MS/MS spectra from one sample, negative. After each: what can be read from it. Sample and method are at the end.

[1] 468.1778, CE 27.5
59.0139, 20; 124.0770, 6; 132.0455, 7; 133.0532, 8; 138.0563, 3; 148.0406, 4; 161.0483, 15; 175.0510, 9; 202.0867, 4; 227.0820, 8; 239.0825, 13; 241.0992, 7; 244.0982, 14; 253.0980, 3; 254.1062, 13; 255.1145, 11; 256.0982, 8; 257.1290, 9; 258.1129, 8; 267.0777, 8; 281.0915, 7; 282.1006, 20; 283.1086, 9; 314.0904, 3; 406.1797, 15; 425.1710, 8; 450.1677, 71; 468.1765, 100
Likely formula C24H27N3O7 ([M-H]-, ion C24H26N3O7-).
Assigned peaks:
468.1765 = C24H26N3O7- precursor
450.1677 = C24H24N3O6- (loss of H2O)
425.1710 = C23H25N2O6- (loss of HNCO)
283.1086 = C16H15N2O3-
282.1006 = C16H14N2O3-•
267.0777 = C15H11N2O3-
258.1129 = C15H16NO3-
257.1290 = C15H17N2O2-
256.0982 = C15H14NO3-
255.1145 = C15H15N2O2-
254.1062 = C15H14N2O2-•
253.0980 = C15H13N2O2-
244.0982 = C14H14NO3-
241.0992 = C14H13N2O2-
239.0825 = C14H11N2O2-
227.0820 = C13H11N2O2-
202.0867 = C12H12NO2-
175.0510 = C9H7N2O2-
161.0483 = C9H7NO2-•
148.0406 = C8H6NO2-
138.0563 = C7H8NO2-
133.0532 = C8H7NO-•
132.0455 = C8H6NO-
124.0770 = C7H10NO-
59.0139 = C2H3O2-

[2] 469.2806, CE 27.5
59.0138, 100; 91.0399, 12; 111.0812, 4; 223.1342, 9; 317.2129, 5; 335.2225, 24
Best ion formula, uncertain: C25H41O8-.
Assigned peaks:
335.2225 = C20H31O4-
317.2129 = C20H29O3-
223.1342 = C13H19O3-
111.0812 = C7H11O-
91.0399 = C3H7O3-
59.0138 = C2H3O2-

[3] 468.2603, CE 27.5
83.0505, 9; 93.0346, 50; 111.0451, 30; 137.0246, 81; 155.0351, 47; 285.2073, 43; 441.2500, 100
Ion formula C24H38NO8-; adduct and structure open.
Assigned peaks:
441.2500 = C23H37O8- (loss of HCN)
285.2073 = C16H29O4-
155.0351 = C7H7O4-
137.0246 = C7H5O3-
111.0451 = C6H7O2-
93.0346 = C6H5O-
83.0505 = C5H7O-

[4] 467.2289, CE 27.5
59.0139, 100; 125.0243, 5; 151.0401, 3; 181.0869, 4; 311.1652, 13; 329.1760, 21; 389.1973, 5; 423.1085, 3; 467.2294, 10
Ion formula C24H35O9-; adduct and structure open.
Assigned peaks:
467.2294 = C24H35O9- precursor
389.1973 = C22H29O6- (loss of C2H6O3)
329.1760 = C20H25O4-
181.0869 = C10H13O3-
125.0243 = C6H5O3-
59.0139 = C2H3O2-

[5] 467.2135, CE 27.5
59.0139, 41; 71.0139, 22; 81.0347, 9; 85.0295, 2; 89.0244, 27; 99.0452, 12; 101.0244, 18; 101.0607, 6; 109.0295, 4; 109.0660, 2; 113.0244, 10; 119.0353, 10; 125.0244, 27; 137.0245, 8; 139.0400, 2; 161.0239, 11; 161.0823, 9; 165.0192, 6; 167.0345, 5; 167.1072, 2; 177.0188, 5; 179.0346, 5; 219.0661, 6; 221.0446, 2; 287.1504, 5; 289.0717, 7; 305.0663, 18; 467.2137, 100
Ion formula C20H35O12-; adduct and structure open.
Assigned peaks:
467.2137 = C20H35O12- precursor
287.1504 = C14H23O6-
219.0661 = C12H11O4-
179.0346 = C9H7O4-
177.0188 = C9H5O4-
167.1072 = C10H15O2-
167.0345 = C8H7O4-
165.0192 = C8H5O4-
161.0823 = C7H13O4-
161.0239 = C9H5O3-
139.0400 = C7H7O3-
137.0245 = C7H5O3-
125.0244 = C6H5O3-
119.0353 = C4H7O4-
113.0244 = C5H5O3-
109.0660 = C7H9O-
109.0295 = C6H5O2-
101.0607 = C5H9O2-
101.0244 = C4H5O3-
99.0452 = C5H7O2-
89.0244 = C3H5O3-
85.0295 = C4H5O2-
81.0347 = C5H5O-
71.0139 = C3H3O2-
59.0139 = C2H3O2-

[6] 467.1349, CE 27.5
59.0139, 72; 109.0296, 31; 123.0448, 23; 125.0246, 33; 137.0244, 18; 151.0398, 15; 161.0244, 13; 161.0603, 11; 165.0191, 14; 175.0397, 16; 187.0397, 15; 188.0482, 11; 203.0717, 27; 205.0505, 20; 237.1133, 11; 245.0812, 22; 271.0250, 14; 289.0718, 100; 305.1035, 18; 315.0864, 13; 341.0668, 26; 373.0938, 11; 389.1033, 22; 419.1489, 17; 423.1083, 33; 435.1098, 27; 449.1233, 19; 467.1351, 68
Likely formula C25H24O9 ([M-H]-, ion C25H23O9-). Class: Flavonoids.
Assigned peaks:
467.1351 = C25H23O9- precursor
449.1233 = C25H21O8- (loss of H2O)
435.1098 = C24H19O8- (loss of CH4O)
423.1083 = C23H19O8- (loss of C2H4O)
389.1033 = C23H17O6- (loss of C2H6O3)
373.0938 = C19H17O8- (loss of C6H6O)
341.0668 = C18H13O7-
305.1035 = C16H17O6-
289.0718 = C15H13O6-
245.0812 = C14H13O4-
237.1133 = C13H17O4-
205.0505 = C11H9O4-
203.0717 = C12H11O3-
188.0482 = C11H8O3-•
187.0397 = C11H7O3-
175.0397 = C10H7O3-
165.0191 = C8H5O4-
161.0603 = C10H9O2-
161.0244 = C9H5O3-
151.0398 = C8H7O3-
137.0244 = C7H5O3-
125.0246 = C6H5O3-
123.0448 = C7H7O2-
109.0296 = C6H5O2-
59.0139 = C2H3O2-

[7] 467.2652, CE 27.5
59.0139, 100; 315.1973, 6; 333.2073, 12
Ion formula C25H39O8-; adduct and structure open. Class: Fatty Acyls.
Assigned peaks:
333.2073 = C20H29O4-
315.1973 = C20H27O3-
59.0139 = C2H3O2-

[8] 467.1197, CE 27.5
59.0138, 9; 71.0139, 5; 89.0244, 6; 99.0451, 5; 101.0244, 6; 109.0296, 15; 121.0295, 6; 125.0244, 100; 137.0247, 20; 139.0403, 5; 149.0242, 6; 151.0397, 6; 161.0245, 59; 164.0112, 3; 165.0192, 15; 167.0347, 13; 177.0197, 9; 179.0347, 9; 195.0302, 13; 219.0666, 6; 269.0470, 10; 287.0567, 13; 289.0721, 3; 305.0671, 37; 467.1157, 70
Unassigned.

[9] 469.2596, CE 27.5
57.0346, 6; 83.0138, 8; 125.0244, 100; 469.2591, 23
Likely formula C28H38O6 ([M-H]-, ion C28H37O6-).
Assigned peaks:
469.2591 = C28H37O6- precursor
125.0244 = C6H5O3-
83.0138 = C4H3O2-
57.0346 = C3H5O-

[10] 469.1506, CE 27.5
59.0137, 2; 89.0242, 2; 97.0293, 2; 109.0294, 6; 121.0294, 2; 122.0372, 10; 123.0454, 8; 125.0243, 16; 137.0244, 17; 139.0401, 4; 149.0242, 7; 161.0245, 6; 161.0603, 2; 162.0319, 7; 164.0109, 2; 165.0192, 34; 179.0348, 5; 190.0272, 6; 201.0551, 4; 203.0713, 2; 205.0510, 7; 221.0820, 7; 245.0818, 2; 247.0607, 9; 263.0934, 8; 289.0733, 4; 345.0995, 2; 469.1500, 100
Ion formula C25H25O9-; adduct and structure open.
Assigned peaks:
469.1500 = C25H25O9- precursor
263.0934 = C14H15O5-
247.0607 = C13H11O5-
245.0818 = C14H13O4-
221.0820 = C12H13O4-
205.0510 = C11H9O4-
203.0713 = C12H11O3-
201.0551 = C12H9O3-
190.0272 = C10H6O4-•
179.0348 = C9H7O4-
165.0192 = C8H5O4-
162.0319 = C9H6O3-•
161.0603 = C10H9O2-
161.0245 = C9H5O3-
149.0242 = C8H5O3-
139.0401 = C7H7O3-
137.0244 = C7H5O3-
125.0243 = C6H5O3-
123.0454 = C7H7O2-
122.0372 = C7H6O2-•
121.0294 = C7H5O2-
109.0294 = C6H5O2-
97.0293 = C5H5O2-
89.0242 = C3H5O3-
59.0137 = C2H3O2-

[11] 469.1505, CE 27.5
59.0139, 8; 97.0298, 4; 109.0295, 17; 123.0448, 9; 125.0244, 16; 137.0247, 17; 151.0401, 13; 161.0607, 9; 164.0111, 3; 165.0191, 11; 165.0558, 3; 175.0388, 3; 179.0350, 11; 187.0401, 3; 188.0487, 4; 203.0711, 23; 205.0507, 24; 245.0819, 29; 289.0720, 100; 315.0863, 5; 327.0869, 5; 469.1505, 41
Likely formula C25H26O9 ([M-H]-, ion C25H25O9-). Class: Flavonoids.
Assigned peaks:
469.1505 = C25H25O9- precursor
327.0869 = C18H15O6-
289.0720 = C15H13O6-
245.0819 = C14H13O4-
205.0507 = C11H9O4-
203.0711 = C12H11O3-
179.0350 = C9H7O4-
165.0191 = C8H5O4-
161.0607 = C10H9O2-
151.0401 = C8H7O3-
137.0247 = C7H5O3-
125.0244 = C6H5O3-
123.0448 = C7H7O2-
109.0295 = C6H5O2-
59.0139 = C2H3O2-

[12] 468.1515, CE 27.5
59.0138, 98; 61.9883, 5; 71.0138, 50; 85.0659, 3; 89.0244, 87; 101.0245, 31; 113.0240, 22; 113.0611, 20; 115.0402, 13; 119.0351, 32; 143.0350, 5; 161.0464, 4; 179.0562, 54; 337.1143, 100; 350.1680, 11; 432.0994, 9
Best ion formula, uncertain: C21H26NO11-.
Assigned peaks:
337.1143 = C13H21O10-
179.0562 = C6H11O6-
143.0350 = C6H7O4-
119.0351 = C4H7O4-
115.0402 = C5H7O3-
113.0611 = C6H9O2-
113.0240 = C5H5O3-
101.0245 = C4H5O3-
89.0244 = C3H5O3-
71.0138 = C3H3O2-
59.0138 = C2H3O2-

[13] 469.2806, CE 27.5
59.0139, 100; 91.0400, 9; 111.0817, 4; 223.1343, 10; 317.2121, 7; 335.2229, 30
Best ion formula, uncertain: C25H41O8-.
Assigned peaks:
335.2229 = C20H31O4-
317.2121 = C20H29O3-
223.1343 = C13H19O3-
111.0817 = C7H11O-
91.0400 = C3H7O3-
59.0139 = C2H3O2-
Chance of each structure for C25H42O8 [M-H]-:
CCCCCC(O)C=CC1C(=O)CC(O)C1CCCCCCC(=O)OCC(CO)OC(C)=O (0.09)
CCCCCC(O)C=CC1C(O)CC(=O)C1CCCCCCC(=O)OCC(O)COC(C)=O (0.09)
CCCCCC(O)C=CC1C(=O)CC(O)C1CCCCCCC(=O)OC(CO)COC(C)=O (0.07)
something else (0.75)

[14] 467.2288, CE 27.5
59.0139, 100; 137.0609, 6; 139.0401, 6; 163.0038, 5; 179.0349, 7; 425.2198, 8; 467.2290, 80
Likely formula C24H36O9 ([M-H]-, ion C24H35O9-).
Assigned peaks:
467.2290 = C24H35O9- precursor
179.0349 = C9H7O4-
139.0401 = C7H7O3-
137.0609 = C8H9O2-
59.0139 = C2H3O2-

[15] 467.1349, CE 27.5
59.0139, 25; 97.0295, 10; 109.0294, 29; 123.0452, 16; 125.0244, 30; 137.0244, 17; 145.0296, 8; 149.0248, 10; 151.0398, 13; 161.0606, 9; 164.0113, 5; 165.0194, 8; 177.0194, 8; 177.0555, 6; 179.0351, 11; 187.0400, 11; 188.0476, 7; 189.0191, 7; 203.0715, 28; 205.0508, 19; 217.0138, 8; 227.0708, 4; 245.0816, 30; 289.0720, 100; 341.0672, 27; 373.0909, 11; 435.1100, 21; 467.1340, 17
Likely formula C25H24O9 ([M-H]-, ion C25H23O9-). Class: Flavonoids.
Assigned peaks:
467.1340 = C25H23O9- precursor
435.1100 = C24H19O8- (loss of CH4O)
341.0672 = C18H13O7-
289.0720 = C15H13O6-
245.0816 = C14H13O4-
205.0508 = C11H9O4-
203.0715 = C12H11O3-
187.0400 = C11H7O3-
179.0351 = C9H7O4-
177.0555 = C10H9O3-
177.0194 = C9H5O4-
165.0194 = C8H5O4-
161.0606 = C10H9O2-
151.0398 = C8H7O3-
149.0248 = C8H5O3-
145.0296 = C9H5O2-
137.0244 = C7H5O3-
125.0244 = C6H5O3-
123.0452 = C7H7O2-
109.0294 = C6H5O2-
97.0295 = C5H5O2-
59.0139 = C2H3O2-

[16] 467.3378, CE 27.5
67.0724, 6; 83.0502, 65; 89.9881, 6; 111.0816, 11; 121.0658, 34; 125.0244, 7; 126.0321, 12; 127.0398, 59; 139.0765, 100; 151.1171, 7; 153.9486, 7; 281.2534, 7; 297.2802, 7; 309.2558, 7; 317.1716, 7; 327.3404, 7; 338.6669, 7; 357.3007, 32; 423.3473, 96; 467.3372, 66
Ion formula C27H47O6-; adduct and structure open.
Assigned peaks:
467.3372 = C27H47O6- precursor
423.3473 = C26H47O4- (loss of CO2)
357.3007 = C21H41O4-
297.2802 = C19H37O2-
139.0765 = C8H11O2-
127.0398 = C6H7O3-
126.0321 = C6H6O3-•
125.0244 = C6H5O3-
121.0658 = C8H9O-
111.0816 = C7H11O-
83.0502 = C5H7O-

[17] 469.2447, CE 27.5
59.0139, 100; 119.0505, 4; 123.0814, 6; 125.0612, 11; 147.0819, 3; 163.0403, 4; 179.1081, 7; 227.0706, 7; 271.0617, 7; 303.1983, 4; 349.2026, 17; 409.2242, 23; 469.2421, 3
Ion formula C24H37O9-; adduct and structure open. Class: Prenol lipids.
Assigned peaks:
469.2421 = C24H37O9- precursor
409.2242 = C22H33O7- (loss of C2H4O2)
349.2026 = C20H29O5-
227.0706 = C14H11O3-
179.1081 = C11H15O2-
125.0612 = C7H9O2-
123.0814 = C8H11O-
59.0139 = C2H3O2-

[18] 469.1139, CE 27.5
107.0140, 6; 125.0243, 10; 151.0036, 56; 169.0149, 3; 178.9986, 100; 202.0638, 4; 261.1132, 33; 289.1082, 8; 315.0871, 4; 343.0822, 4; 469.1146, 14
Best ion formula, uncertain: C24H21O10-. Class: Flavonoids.
Assigned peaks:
469.1146 = C24H21O10- precursor
343.0822 = C18H15O7-
315.0871 = C17H15O6-
289.1082 = C16H17O5-
125.0243 = C6H5O3-

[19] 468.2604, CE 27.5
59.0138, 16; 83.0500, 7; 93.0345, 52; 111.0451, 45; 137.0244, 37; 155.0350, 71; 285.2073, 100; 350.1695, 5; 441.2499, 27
Ion formula C24H38NO8-; adduct and structure open.
Assigned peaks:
441.2499 = C23H37O8- (loss of HCN)
285.2073 = C16H29O4-
155.0350 = C7H7O4-
137.0244 = C7H5O3-
111.0451 = C6H7O2-
93.0345 = C6H5O-
83.0500 = C5H7O-
59.0138 = C2H3O2-

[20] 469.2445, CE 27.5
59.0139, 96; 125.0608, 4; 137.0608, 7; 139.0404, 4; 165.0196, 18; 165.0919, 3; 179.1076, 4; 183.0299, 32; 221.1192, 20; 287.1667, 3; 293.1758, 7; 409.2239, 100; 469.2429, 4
Ion formula C24H37O9-; adduct and structure open. Class: Prenol lipids.
Assigned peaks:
469.2429 = C24H37O9- precursor
409.2239 = C22H33O7- (loss of C2H4O2)
293.1758 = C17H25O4-
221.1192 = C13H17O3-
183.0299 = C8H7O5-
179.1076 = C11H15O2-
165.0196 = C8H5O4-
137.0608 = C8H9O2-
59.0139 = C2H3O2-

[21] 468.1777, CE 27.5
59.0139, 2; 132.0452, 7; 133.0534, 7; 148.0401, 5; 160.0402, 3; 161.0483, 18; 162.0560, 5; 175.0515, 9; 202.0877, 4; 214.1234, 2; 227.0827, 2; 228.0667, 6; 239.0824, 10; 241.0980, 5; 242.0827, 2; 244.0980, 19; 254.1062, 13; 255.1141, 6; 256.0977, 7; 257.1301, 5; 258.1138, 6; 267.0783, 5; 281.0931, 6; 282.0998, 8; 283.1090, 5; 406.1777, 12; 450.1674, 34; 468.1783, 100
Likely formula C24H27N3O7 ([M-H]-, ion C24H26N3O7-).
Assigned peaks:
468.1783 = C24H26N3O7- precursor
450.1674 = C24H24N3O6- (loss of H2O)
406.1777 = C23H24N3O4- (loss of CH2O3)
283.1090 = C16H15N2O3-
281.0931 = C16H13N2O3-
267.0783 = C15H11N2O3-
258.1138 = C15H16NO3-
257.1301 = C15H17N2O2-
256.0977 = C15H14NO3-
255.1141 = C15H15N2O2-
254.1062 = C15H14N2O2-•
244.0980 = C14H14NO3-
242.0827 = C14H12NO3-
241.0980 = C14H13N2O2-
239.0824 = C14H11N2O2-
228.0667 = C13H10NO3-
227.0827 = C13H11N2O2-
214.1234 = C14H16NO-
202.0877 = C12H12NO2-
175.0515 = C9H7N2O2-
162.0560 = C9H8NO2-
161.0483 = C9H7NO2-•
160.0402 = C9H6NO2-
148.0401 = C8H6NO2-
133.0534 = C8H7NO-•
132.0452 = C8H6NO-
59.0139 = C2H3O2-

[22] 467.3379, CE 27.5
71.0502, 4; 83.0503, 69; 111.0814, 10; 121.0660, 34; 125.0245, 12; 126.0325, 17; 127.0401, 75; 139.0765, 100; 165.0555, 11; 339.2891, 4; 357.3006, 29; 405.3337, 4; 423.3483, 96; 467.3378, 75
Likely formula C27H48O6 ([M-H]-, ion C27H47O6-).
Assigned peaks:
467.3378 = C27H47O6- precursor
423.3483 = C26H47O4- (loss of CO2)
357.3006 = C21H41O4-
165.0555 = C9H9O3-
139.0765 = C8H11O2-
127.0401 = C6H7O3-
126.0325 = C6H6O3-•
125.0245 = C6H5O3-
121.0660 = C8H9O-
111.0814 = C7H11O-
83.0503 = C5H7O-
71.0502 = C4H7O-

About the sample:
Species named by the depositors: Taxus wallichiana var. chinensis
Acquired on: Q Exactive
Dataset: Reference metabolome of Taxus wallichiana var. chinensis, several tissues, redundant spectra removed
